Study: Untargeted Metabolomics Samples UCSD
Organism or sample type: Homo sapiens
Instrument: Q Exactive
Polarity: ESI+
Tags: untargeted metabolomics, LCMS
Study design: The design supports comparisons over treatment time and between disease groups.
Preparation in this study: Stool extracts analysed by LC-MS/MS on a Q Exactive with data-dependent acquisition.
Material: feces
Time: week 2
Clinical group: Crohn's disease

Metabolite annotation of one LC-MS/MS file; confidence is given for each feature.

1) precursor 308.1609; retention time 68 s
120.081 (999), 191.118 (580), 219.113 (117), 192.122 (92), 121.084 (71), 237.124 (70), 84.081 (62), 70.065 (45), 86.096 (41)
C15H22N3O4+; most likely C15H21N3O4 as [M+H]+. No structure assigned. Estimated probability 0.98.
Candidates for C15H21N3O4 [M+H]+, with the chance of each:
  Phe-Ala-Ala, CC(NC(=O)C(C)NC(=O)C(N)Cc1ccccc1)C(=O)O: 0.45
  H-Ala-Phe-Ala-OH, CC(N)C(=O)NC(Cc1ccccc1)C(=O)NC(C)C(=O)O: 0.04
  something else: 0.51
Fragment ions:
  70.065 C4H8N+
  84.081 C5H10N+
  86.096 C5H12N+
  120.081 C8H10N+
  191.118 C11H15N2O+
  219.113 C12H15N2O2+ (C3H7NO2 lost)
  237.124 C12H17N2O3+ (C3H5NO lost)

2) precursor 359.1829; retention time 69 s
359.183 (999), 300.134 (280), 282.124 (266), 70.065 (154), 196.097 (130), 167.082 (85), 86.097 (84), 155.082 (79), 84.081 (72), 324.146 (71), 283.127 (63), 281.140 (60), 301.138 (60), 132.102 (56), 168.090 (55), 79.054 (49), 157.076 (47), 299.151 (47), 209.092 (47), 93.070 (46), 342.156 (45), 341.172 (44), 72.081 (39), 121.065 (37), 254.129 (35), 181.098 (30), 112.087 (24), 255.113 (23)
C17H23N6O3+; most likely C17H22N6O3 as [M+H]+. No structure assigned. Estimated probability 0.94.
Candidates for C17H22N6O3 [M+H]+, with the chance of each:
  NC(N)=NCCCC1NC(=O)C2CC3(O)c4ccccc4NC3N2C1=O: 0.49
  something else: 0.51
Fragment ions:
  70.065 C4H8N+
  72.081 C4H10N+
  79.054 C6H7+
  84.081 C5H10N+
  86.097 C5H12N+
  93.070 C7H9+
  112.087 C5H10N3+
  121.065 C8H9O+
  132.102 C6H14NO2+
  155.082 C7H11N2O2+
  157.076 C10H9N2+
  167.082 C8H11N2O2+
  168.090 C8H12N2O2+•
  181.098 C9H13N2O2+
  196.097 C10H14NO3+
  209.092 C10H13N2O3+
  254.129 C15H16N3O+
  255.113 C15H15N2O2+
  281.140 C16H17N4O+ (CH6N2O2 lost)
  282.124 C16H16N3O2+ (CH7N3O lost)
  299.151 C16H19N4O2+ (CH4N2O lost)
  300.134 C16H18N3O3+ (CH5N3 lost)
  324.146 C17H18N5O2+ (H2O + NH3 lost)
  341.172 C17H21N6O2+ (H2O lost)
  342.156 C17H20N5O3+ (NH3 lost)
  359.183 C17H23N6O3+ precursor

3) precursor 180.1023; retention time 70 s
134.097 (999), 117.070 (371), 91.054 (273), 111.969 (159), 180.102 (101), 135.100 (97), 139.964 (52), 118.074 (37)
Composition C10H14NO2+; not identified further. May be an in-source fragment. Estimated probability 1.00.
Fragment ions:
  91.054 C7H7+ (C3H7NO2 lost)
  117.070 C9H9+ (CH5NO2 lost)
  134.097 C9H12N+ (CH2O2 lost)
  180.102 C10H14NO2+ precursor

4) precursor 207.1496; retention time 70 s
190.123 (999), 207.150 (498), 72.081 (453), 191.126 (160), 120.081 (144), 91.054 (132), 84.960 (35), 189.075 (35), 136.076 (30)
C12H19N2O+; most likely C12H18N2O as [M+H]+. No structure assigned. Likely class: Benzene and substituted derivatives. Estimated probability 0.98.
Candidates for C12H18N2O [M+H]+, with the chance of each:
  N-(4-aminobutyl)-2-phenylacetamide, NCCCCNC(=O)Cc1ccccc1 (in silico): 0.22
  something else: 0.78
Fragment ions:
  72.081 C4H10N+
  91.054 C7H7+
  120.081 C8H10N+ (C4H9NO lost)
  190.123 C12H16NO+ (NH3 lost)
  207.150 C12H19N2O+ precursor

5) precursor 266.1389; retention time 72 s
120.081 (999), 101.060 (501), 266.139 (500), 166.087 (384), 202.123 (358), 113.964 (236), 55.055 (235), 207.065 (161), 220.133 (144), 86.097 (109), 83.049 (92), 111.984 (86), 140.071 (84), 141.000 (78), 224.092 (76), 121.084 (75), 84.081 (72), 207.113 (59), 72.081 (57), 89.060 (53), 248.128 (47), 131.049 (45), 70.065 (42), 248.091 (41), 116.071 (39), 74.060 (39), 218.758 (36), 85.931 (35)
Composition C14H20NO4+; not identified further. Estimated probability 1.00.
Fragment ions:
  55.055 C4H7+
  70.065 C4H8N+
  72.081 C4H10N+
  83.049 C5H7O+
  84.081 C5H10N+
  86.097 C5H12N+
  101.060 C5H9O2+
  120.081 C8H10N+
  131.049 C9H7O+
  140.071 C7H10NO2+
  166.087 C9H12NO2+
  202.123 C13H16NO+ (CH2O2 + H2O lost)
  207.065 C11H11O4+ (C3H9N lost)
  220.133 C13H18NO2+ (CH2O2 lost)
  224.092 C11H14NO4+ (C3H6 lost)
  248.128 C14H18NO3+ (H2O lost)
  266.139 C14H20NO4+ precursor

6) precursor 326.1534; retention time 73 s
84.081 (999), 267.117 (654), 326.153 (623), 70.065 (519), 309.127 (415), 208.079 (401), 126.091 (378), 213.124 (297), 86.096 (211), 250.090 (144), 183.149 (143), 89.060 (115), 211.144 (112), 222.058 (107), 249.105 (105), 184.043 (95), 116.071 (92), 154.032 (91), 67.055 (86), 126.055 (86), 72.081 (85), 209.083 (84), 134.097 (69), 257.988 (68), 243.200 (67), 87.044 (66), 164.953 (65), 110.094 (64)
C15H24N3O3S+; most likely C15H23N3O3S as [M+H]+. No structure assigned. Estimated probability 0.80.
Fragment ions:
  67.055 C5H7+
  70.065 C4H8N+
  72.081 C4H10N+
  84.081 C5H10N+
  86.096 C5H12N+
  87.044 C4H7O2+
  116.071 C5H10NO2+
  126.055 C6H8NO2+
  126.091 C7H12NO+
  134.097 C9H12N+
  154.032 C7H8NOS+
  183.149 C10H19N2O+
  184.043 C8H10NO2S+
  208.079 C11H14NOS+
  211.144 C11H19N2O2+
  213.124 C10H17N2O3+
  222.058 C11H12NO2S+
  250.090 C13H16NO2S+ (C2H8N2O lost)
  267.117 C13H19N2O2S+ (C2H5NO lost)
  309.127 C15H21N2O3S+ (NH3 lost)
  326.153 C15H24N3O3S+ precursor

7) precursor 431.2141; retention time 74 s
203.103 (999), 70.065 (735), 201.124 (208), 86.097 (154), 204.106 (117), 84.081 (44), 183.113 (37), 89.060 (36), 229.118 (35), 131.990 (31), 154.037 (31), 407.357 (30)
C18H31N4O8+; most likely C18H30N4O8 as [M+H]+. No structure assigned. Likely class: Polypeptides. Estimated probability 0.99.
Candidates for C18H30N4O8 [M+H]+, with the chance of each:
  CCC(C)C(NC(=O)C(N)CC(=O)O)C(=O)N1CCCC1C(=O)NC(CO)C(=O)O (in silico): 0.11
  CC(C)CC(NC(=O)C(N)CC(=O)O)C(=O)N1CCCC1C(=O)NC(CO)C(=O)O (in silico): 0.06
  something else: 0.83
Fragment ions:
  70.065 C4H8N+
  84.081 C5H10N+
  86.097 C5H12N+
  201.124 C9H17N2O3+
  203.103 C8H15N2O4+

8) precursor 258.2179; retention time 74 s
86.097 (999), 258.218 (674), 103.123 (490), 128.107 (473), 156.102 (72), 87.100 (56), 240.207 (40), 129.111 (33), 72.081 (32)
C13H28N3O2+; most likely C13H27N3O2 as [M+H]+. No structure assigned. Estimated probability 0.98.
Candidates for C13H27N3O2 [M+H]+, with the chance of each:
  CC(=O)NC(CC(C)C)C(=O)NCCCCCN (in silico): 0.10
  CCC(C)C(NC(C)=O)C(=O)NCCCCCN (in silico): 0.08
  something else: 0.82
Fragment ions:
  86.097 C5H12N+
  103.123 C5H15N2+
  128.107 C7H14NO+
  156.102 C8H14NO2+
  240.207 C13H26N3O+ (H2O lost)
  258.218 C13H28N3O2+ precursor

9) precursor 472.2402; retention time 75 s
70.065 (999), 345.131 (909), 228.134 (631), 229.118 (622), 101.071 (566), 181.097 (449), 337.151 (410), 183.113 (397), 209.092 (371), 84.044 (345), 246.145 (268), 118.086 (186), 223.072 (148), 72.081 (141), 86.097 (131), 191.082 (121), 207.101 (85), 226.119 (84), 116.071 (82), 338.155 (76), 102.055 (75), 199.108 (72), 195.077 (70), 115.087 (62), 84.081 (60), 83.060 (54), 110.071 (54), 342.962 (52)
C20H34N5O8+; most likely C20H33N5O8 as [M+H]+. No structure assigned. Estimated probability 0.98.
Candidates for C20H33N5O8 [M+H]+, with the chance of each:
  CC(C)C(NC(=O)C(CCC(N)=O)NC(=O)C1CCCN1C(=O)C(N)CCC(=O)O)C(=O)O (in silico): 0.17
  something else: 0.83
Fragment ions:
  70.065 C4H8N+
  72.081 C4H10N+
  83.060 C4H7N2+
  84.044 C4H6NO+
  84.081 C5H10N+
  86.097 C5H12N+
  101.071 C4H9N2O+
  102.055 C4H8NO2+
  110.071 C5H8N3+
  115.087 C5H11N2O+
  116.071 C5H10NO2+
  118.086 C5H12NO2+
  181.097 C9H13N2O2+
  183.113 C9H15N2O2+
  191.082 C10H11N2O2+
  195.077 C9H11N2O3+
  199.108 C9H15N2O3+
  209.092 C10H13N2O3+
  223.072 C10H11N2O4+
  226.119 C10H16N3O3+
  228.134 C10H18N3O3+
  229.118 C10H17N2O4+
  246.145 C10H20N3O4+
  337.151 C15H21N4O5+
  345.131 C14H21N2O8+

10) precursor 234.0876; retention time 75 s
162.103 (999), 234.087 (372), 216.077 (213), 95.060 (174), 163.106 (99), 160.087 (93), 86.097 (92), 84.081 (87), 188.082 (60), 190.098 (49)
Composition C11H12N3O3+; not identified further. Estimated probability 0.97.
Candidates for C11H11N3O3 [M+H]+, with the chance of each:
  O=Cc1cccn1C(Cc1cnc[nH]1)C(=O)O (in silico): 0.16
  something else: 0.84
Fragment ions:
  95.060 C5H7N2+
  160.087 C9H10N3+ (C2H2O3 lost)
  162.103 C9H12N3+ (C2O3 lost)
  188.082 C10H10N3O+ (CH2O2 lost)
  190.098 C10H12N3O+ (CO2 lost)
  216.077 C11H10N3O2+ (H2O lost)
  234.087 C11H12N3O3+ precursor

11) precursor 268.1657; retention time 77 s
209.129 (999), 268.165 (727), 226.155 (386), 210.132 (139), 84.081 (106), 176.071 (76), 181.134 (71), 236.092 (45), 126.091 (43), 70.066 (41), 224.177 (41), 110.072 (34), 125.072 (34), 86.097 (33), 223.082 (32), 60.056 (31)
C13H22N3O3+; most likely C13H21N3O3 as [M+H]+. No structure assigned. Estimated probability 0.91.
Candidates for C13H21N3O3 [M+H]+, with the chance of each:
  CC(=O)NCCCCC1NC(=O)C2CCCN2C1=O (in silico): 0.21
  something else: 0.79
Fragment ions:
  70.066 C4H8N+
  84.081 C5H10N+
  126.091 C7H12NO+
  176.071 C10H10NO2+ (C3H12N2O lost)
  181.134 C10H17N2O+ (C3H5NO2 lost)
  209.129 C11H17N2O2+ (C2H5NO lost)
  224.177 C12H22N3O+ (CO2 lost)
  226.155 C11H20N3O2+ (C2H2O lost)
  268.165 C13H22N3O3+ precursor

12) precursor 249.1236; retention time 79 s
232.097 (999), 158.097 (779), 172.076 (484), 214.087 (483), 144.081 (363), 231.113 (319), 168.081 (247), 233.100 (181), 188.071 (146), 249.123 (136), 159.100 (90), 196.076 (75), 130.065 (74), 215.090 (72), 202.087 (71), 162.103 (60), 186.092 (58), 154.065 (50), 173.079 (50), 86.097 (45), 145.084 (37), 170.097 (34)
C13H17N2O3+; most likely C13H16N2O3 as [M+H]+. No structure assigned. Estimated probability 0.80.
Candidates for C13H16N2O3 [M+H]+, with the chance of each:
  2-amino-3-[2-(2-hydroxyethyl)-1H-indol-3-yl]propanoic acid, NC(Cc1c(CCO)[nH]c2ccccc12)C(=O)O: 0.19
  NC(CC12OCCC1Nc1ccccc12)C(=O)O: 0.03
  NC(CC12CCOC1Nc1ccccc12)C(=O)O: 0.03
  something else: 0.75
Fragment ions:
  86.097 C5H12N+
  130.065 C9H8N+
  144.081 C10H10N+
  154.065 C11H8N+ (C2H9NO3 lost)
  158.097 C11H12N+ (C2H5NO3 lost)
  168.081 C12H10N+ (CH7NO3 lost)
  172.076 C11H10NO+ (C2H7NO2 lost)
  186.092 C12H12NO+ (CH5NO2 lost)
  188.071 C11H10NO2+ (C2H7NO lost)
  196.076 C13H10NO+ (2 H2O + NH3 lost)
  202.087 C12H12NO2+ (CH5NO lost)
  214.087 C13H12NO2+ (H2O + NH3 lost)
  231.113 C13H15N2O2+ (H2O lost)
  232.097 C13H14NO3+ (NH3 lost)
  249.123 C13H17N2O3+ precursor

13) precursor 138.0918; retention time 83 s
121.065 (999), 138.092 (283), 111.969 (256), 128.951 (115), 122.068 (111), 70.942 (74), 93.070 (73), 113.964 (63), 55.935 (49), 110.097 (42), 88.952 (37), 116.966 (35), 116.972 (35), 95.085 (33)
Composition C8H12NO+; not identified further. Estimated probability 1.00.
Fragment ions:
  93.070 C7H9+ (CH3NO lost)
  110.097 C7H12N+ (CO lost)
  121.065 C8H9O+ (NH3 lost)
  138.092 C8H12NO+ precursor

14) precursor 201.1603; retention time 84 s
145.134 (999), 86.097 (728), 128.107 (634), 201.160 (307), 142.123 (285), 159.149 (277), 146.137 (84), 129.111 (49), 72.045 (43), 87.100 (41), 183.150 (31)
C10H20N2O2, [M+H]+, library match (level 2). SMILES CCC(=O)NCCCCCNC(C)=O.
Fragment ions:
  72.045 C3H6NO+
  86.097 C5H12N+
  128.107 C7H14NO+ (C3H7NO lost)
  142.123 C8H16NO+ (piece *CCCCCNC(=O)CC)
  145.134 C7H17N2O+ (piece *NCCCCCNC(C)=O)
  159.149 C8H19N2O+ (C2H2O lost)
  183.150 C10H19N2O+ (H2O lost)
  201.160 C10H21N2O2+ precursor

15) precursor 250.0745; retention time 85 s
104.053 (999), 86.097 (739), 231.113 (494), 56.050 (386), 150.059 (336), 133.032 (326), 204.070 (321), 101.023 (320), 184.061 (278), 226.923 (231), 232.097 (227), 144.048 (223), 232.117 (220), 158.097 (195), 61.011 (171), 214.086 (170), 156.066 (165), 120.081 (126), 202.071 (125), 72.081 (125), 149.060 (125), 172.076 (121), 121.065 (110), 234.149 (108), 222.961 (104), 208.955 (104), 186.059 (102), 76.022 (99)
C9H16NO5S+; most likely C9H15NO5S as [M+H]+. No structure assigned. Likely class: Carboxylic acids and derivatives. Estimated probability 0.98.
Candidates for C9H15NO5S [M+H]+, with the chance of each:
  N-succinyl methionine, CSCCC(NC(=O)CCC(=O)O)C(=O)O: 0.45
  CSCCC(N)C(=O)OC(=O)CCC(=O)O: 0.03
  something else: 0.52
Fragment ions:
  56.050 C3H6N+
  61.011 C2H5S+
  72.081 C4H10N+
  76.022 C2H6NS+
  86.097 C5H12N+
  101.023 C4H5O3+
  104.053 C4H10NS+
  120.081 C8H10N+
  121.065 C8H9O+
  133.032 C5H9O2S+
  144.048 C6H10NOS+
  149.060 C9H9O2+
  150.059 C5H12NO2S+
  156.066 C7H10NO3+ (C2H6O2S lost)
  184.061 C8H10NO4+ (CH6OS lost)
  186.059 C8H12NO2S+ (CH2O2 + H2O lost)
  202.071 C8H12NO5+ (CH4S lost)
  204.070 C8H14NO3S+ (CH2O2 lost)

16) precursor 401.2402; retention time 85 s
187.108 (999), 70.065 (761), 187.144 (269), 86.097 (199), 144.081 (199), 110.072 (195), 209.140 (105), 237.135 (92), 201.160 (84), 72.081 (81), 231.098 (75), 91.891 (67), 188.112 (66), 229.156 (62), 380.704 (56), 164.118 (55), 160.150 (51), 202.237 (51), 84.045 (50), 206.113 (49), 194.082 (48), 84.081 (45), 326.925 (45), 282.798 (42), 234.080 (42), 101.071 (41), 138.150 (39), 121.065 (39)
C18H33N4O6+; most likely C18H32N4O6 as [M+H]+. No structure assigned. Likely class: Polypeptides. Estimated probability 0.94.
Candidates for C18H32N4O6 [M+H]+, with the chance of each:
  CCC(C)C(NC(=O)C(N)C(C)O)C(=O)N1CCCC1C(=O)NC(C)C(=O)O (in silico): 0.08
  CC(C)CC(NC(=O)C(N)C(C)O)C(=O)N1CCCC1C(=O)NC(C)C(=O)O (in silico): 0.06
  something else: 0.86
Fragment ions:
  70.065 C4H8N+
  72.081 C4H10N+
  84.045 C4H6NO+
  84.081 C5H10N+
  86.097 C5H12N+
  101.071 C4H9N2O+
  110.072 C5H8N3+
  144.081 C10H10N+
  164.118 C9H14N3+
  187.108 C8H15N2O3+
  187.144 C9H19N2O2+
  194.082 C10H12NO3+
  201.160 C10H21N2O2+
  209.140 C10H17N4O+
  229.156 C11H21N2O3+
  231.098 C9H15N2O5+
  237.135 C11H17N4O2+

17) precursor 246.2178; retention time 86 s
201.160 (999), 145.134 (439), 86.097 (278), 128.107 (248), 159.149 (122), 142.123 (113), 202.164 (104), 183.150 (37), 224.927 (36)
Composition C12H28N3O2+; not identified further. Estimated probability 1.00.
Fragment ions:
  86.097 C5H12N+
  128.107 C7H14NO+
  142.123 C8H16NO+
  145.134 C7H17N2O+
  159.149 C8H19N2O+ (C4H9NO lost)
  201.160 C10H21N2O2+ (C2H7N lost)

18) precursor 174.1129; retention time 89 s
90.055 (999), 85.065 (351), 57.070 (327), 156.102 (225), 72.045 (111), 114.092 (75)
C8H16NO3+; most likely C8H15NO3 as [M+H]+. No structure assigned. Likely class: Carboxylic acids and derivatives. Estimated probability 1.00.
Fragment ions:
  57.070 C4H9+
  72.045 C3H6NO+
  85.065 C5H9O+ (C3H7NO2 lost)
  90.055 C3H8NO2+ (C5H8O lost)
  114.092 C6H12NO+ (C2H4O2 lost)
  156.102 C8H14NO2+ (H2O lost)

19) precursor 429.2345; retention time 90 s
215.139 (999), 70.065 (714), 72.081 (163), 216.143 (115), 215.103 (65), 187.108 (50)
C19H33N4O7+; most likely C19H32N4O7 as [M+H]+. No structure assigned. Estimated probability 0.99.
Candidates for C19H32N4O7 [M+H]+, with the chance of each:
  CC(C)C(N)C(=O)NC(CC(=O)O)C(=O)N1CCCC1C(=O)NC(C(=O)O)C(C)C (in silico): 0.22
  something else: 0.78
Fragment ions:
  70.065 C4H8N+
  72.081 C4H10N+
  187.108 C8H15N2O3+
  215.103 C9H15N2O4+
  215.139 C10H19N2O3+

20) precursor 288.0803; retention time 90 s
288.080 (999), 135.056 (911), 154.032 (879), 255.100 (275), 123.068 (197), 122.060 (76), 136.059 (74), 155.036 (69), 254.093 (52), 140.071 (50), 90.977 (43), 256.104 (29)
C14H14N3O2S+; most likely C14H13N3O2S as [M+H]+. No structure assigned. Estimated probability 0.97.
Candidates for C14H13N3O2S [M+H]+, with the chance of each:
  Cc1c(CSc2nc3ccc(O)cc3[nH]2)[nH]ccc1=O: 0.43
  Cc1c(O)ccnc1CSc1nc2c(O)cccc2[nH]1 (in silico): 0.07
  something else: 0.50
Fragment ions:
  122.060 C7H8NO+
  123.068 C7H9NO+•
  135.056 C7H7N2O+
  140.071 C7H10NO2+
  154.032 C7H8NOS+
  254.093 C14H12N3O2+ (H2S lost)
  255.100 C14H13N3O2+•
  288.080 C14H14N3O2S+ precursor
